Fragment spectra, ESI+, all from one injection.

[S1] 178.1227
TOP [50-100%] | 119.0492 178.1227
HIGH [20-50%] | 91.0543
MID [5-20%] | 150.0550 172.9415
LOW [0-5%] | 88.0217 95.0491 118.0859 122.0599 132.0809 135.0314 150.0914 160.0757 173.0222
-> The ion is C11H16NO+. Confidence 1.00. RT = 137 s.
Peak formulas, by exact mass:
178.1227 = C11H16NO+ (precursor)
122.0599 = C7H8NO+ (loss of C4H8)
119.0492 = C8H7O+ (loss of C3H9N)
91.0543 = C7H7+ (loss of C4H9NO)
Structure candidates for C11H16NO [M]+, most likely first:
[(E)-2-(4-hydroxyphenyl)ethenyl]-trimethylazanium, C[N+](C)(C)C=Cc1ccc(O)cc1, p=0.12
trimethyl(phenacyl)azanium, C[N+](C)(C)CC(=O)c1ccccc1, p=0.10
trimethyl-(4-methylbenzoyl)azanium, Cc1ccc(C(=O)[N+](C)(C)C)cc1, p=0.06
(2-formylphenyl)methyl-trimethylazanium, C[N+](C)(C)Cc1ccccc1C=O, p=0.05
not listed, p=0.67

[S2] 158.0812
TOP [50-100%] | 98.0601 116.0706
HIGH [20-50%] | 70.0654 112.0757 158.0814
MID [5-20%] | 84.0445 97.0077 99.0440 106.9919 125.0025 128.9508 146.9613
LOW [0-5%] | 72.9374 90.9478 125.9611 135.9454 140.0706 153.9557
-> The ion is C7H12NO3+. Confidence 1.00. RT = 141 s.
Peak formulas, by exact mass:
158.0814 = C7H12NO3+ (precursor)
140.0706 = C7H10NO2+ (loss of H2O)
116.0706 = C5H10NO2+ (loss of C2H2O)
112.0757 = C6H10NO+ (loss of CH2O2)
99.0440 = C5H7O2+ (loss of C2H5NO)
98.0601 = C5H8NO+ (loss of C2H4O2)
84.0445 = C4H6NO+ (loss of C3H6O2)
70.0654 = C4H8N+ (loss of C3H4O3)
Structure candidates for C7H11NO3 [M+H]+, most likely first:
N-acetylproline, CC(=O)N1CCCC1C(=O)O, p=0.10
1-acetylpyrrolidine-3-carboxylic acid, CC(=O)N1CCC(C(=O)O)C1, p=0.05
not listed, p=0.85

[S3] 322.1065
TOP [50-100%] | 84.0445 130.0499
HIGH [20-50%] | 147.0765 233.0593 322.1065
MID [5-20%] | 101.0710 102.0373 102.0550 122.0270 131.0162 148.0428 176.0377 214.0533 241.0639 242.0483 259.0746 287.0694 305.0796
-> C11H20N3O6S+; most likely C11H19N3O6S as [M+H]+. No structure assigned. Likely class: Carboxylic acids and derivatives. Confidence 1.00. RT = 137 s.
Peak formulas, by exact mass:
322.1065 = C11H20N3O6S+ (precursor)
305.0796 = C11H17N2O6S+ (loss of NH3)
287.0694 = C11H15N2O5S+ (loss of H2O + NH3)
259.0746 = C10H15N2O4S+ (loss of CH5NO2)
242.0483 = C10H12NO4S+ (loss of CH8N2O2)
241.0639 = C10H13N2O3S+ (loss of CH7NO3)
233.0593 = C8H13N2O4S+ (loss of C3H7NO2)
214.0533 = C9H12NO3S+ (loss of C2H8N2O3)
176.0377 = C6H10NO3S+ (loss of C5H10N2O3)
148.0428 = C5H10NO2S+ (loss of C6H10N2O4)
147.0765 = C5H11N2O3+ (loss of C6H9NO3S)
131.0162 = C5H7O2S+ (loss of C6H13N3O4)
130.0499 = C5H8NO3+ (loss of C6H12N2O3S)
122.0270 = C3H8NO2S+
102.0550 = C4H8NO2+
102.0373 = C4H8NS+
101.0710 = C4H9N2O+
84.0445 = C4H6NO+

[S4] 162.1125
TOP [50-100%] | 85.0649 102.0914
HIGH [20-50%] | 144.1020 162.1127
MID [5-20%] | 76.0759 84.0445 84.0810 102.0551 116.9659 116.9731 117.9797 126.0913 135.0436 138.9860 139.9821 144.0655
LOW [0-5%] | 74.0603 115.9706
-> The ion is C7H16NO3+. Confidence 1.00. RT = 139 s.
Peak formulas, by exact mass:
162.1127 = C7H16NO3+ (precursor)
144.1020 = C7H14NO2+ (loss of H2O)
126.0913 = C7H12NO+ (loss of 2 H2O)
102.0914 = C5H12NO+ (loss of C2H4O2)
102.0551 = C4H8NO2+ (loss of C3H8O)
85.0649 = C5H9O+ (loss of C2H7NO2)
84.0810 = C5H10N+ (loss of C2H6O3)
84.0445 = C4H6NO+ (loss of C3H10O2)
76.0759 = C3H10NO+ (loss of C4H6O2)
74.0603 = C3H8NO+ (loss of C4H8O2)

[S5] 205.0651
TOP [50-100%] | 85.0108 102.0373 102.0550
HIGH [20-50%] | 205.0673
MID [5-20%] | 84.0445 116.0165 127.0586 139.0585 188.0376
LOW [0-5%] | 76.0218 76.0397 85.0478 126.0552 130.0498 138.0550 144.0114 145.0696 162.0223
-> Level 3: related to the [M+H]+ ion of Cys-gly, NC(CS)C(O)=NCC(=O)O, with +C2H2 (+26.0157 Da). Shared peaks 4, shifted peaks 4. Likely C7H12N2O3S, observed as [M+H]+. The link is tentative. RT = 137 s.
Peak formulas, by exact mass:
188.0376 = C7H10NO3S+ (loss of NH3)
162.0223 = C5H8NO3S+ (loss of C2H5N)
144.0114 = C5H6NO2S+ (loss of C2H7NO)
138.0550 = C7H8NO2+ (loss of H5NOS)
130.0498 = C5H8NO3+ (loss of C2H5NS)
116.0165 = C4H6NOS+ (loss of C3H7NO2)
102.0550 = C4H8NO2+ (loss of C3H5NOS)
102.0373 = C4H8NS+ (loss of C3H5NO3)
85.0108 = C4H5S+ (loss of C3H8N2O3)
76.0397 = C2H6NO2+ (loss of C5H7NOS)
76.0218 = C2H6NS+ (loss of C5H7NO3)

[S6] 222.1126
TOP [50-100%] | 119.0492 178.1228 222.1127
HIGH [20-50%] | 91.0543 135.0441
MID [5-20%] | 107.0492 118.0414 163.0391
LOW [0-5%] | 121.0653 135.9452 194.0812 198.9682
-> The ion is C12H16NO3+. Confidence 1.00. RT = 142 s.
Peak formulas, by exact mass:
222.1127 = C12H16NO3+ (precursor)
178.1228 = C11H16NO+ (loss of CO2)
163.0391 = C9H7O3+ (loss of C3H9N)
135.0441 = C8H7O2+ (loss of C4H9NO)
119.0492 = C8H7O+ (loss of C4H9NO2)
118.0414 = C8H6O+•
107.0492 = C7H7O+ (loss of C5H9NO2)
91.0543 = C7H7+ (loss of C5H9NO3)

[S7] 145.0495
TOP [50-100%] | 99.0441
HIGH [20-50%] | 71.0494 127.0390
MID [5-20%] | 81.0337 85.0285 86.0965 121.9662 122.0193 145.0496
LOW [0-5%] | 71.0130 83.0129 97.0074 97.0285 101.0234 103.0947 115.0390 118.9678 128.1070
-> The ion is C6H9O4+. Confidence 1.00. RT = 144 s.
Peak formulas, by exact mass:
145.0496 = C6H9O4+ (precursor)
127.0390 = C6H7O3+ (loss of H2O)
99.0441 = C5H7O2+ (loss of CH2O2)
85.0285 = C4H5O2+ (loss of C2H4O2)
81.0337 = C5H5O+ (loss of CH2O2 + H2O)
71.0494 = C4H7O+ (loss of C2H2O3)

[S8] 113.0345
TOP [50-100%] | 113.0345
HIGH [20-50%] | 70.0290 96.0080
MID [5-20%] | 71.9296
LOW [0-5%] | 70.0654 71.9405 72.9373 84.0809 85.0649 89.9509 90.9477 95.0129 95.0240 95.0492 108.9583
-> [M+H]+, C4H4N2O2, O=c1cc[nH]c(=O)[nH]1, Uracil [level 2]. RT = 142 s.
Peak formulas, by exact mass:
113.0345 = C4H5N2O2+ (precursor)
96.0080 = C4H2NO2+ (loss of NH3)
95.0240 = C4H3N2O+ (loss of H2O)
70.0290 = C3H4NO+ (loss of HNCO)

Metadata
Organism: Ampelomyces
Acquired on: Q Exactive
Run details: method: Scherzo column, positive ESI, Q Exactive; material: fungal Mycelia; extract: methanol-water (1:1)
Dataset: Tomato Endophyte Positive Mode
